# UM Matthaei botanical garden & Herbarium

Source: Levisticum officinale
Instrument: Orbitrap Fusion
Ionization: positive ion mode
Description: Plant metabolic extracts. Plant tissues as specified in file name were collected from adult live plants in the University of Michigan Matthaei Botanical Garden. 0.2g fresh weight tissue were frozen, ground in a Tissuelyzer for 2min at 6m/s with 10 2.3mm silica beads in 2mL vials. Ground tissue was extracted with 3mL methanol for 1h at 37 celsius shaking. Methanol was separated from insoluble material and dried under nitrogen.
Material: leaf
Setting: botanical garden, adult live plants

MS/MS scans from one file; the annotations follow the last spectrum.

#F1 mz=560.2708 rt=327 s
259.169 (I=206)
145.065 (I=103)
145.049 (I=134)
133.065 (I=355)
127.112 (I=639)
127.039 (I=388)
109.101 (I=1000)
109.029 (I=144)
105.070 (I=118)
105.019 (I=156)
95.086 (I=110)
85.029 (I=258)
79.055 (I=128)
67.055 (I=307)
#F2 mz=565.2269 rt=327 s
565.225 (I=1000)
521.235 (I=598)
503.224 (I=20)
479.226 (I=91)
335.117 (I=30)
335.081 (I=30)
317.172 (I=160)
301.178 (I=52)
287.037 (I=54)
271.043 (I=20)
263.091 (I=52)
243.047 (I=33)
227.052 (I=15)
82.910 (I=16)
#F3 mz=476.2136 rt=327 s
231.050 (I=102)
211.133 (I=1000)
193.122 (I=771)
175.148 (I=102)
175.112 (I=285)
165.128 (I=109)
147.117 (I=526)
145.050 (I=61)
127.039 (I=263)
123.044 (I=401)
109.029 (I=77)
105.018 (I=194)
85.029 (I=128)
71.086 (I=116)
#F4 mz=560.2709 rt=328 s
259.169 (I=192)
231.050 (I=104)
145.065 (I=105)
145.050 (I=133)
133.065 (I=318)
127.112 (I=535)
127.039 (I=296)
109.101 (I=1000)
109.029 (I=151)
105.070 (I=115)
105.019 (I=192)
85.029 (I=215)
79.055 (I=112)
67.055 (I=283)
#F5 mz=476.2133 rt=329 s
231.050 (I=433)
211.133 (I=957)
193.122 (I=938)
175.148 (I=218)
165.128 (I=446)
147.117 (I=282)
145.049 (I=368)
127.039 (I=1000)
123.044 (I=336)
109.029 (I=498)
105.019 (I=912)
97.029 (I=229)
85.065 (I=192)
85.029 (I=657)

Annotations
F1 (560.2708): C26H42NO12+; most likely C26H38O12 as [M+NH4]+. No structure assigned.
F2 (565.2269): Assigned ions: 521.235 C25H38NaO10+, 479.226 C23H36NaO9+, 317.172 C17H26NaO4+, 301.178 C17H26NaO3+, 287.037 C9H12NaO9+, 263.091 C14H15O5+. C26H38NaO12+; most likely C26H38O12 as [M+Na]+. No structure assigned.
F3 (476.2136): C21H34NO11+; most likely C21H30O11 as [M+NH4]+. No structure assigned.
F4 (560.2709): C26H42NO12+; most likely C26H38O12 as [M+NH4]+. No structure assigned.
F5 (476.2133): C21H34NO11+; most likely C21H30O11 as [M+NH4]+. No structure assigned.
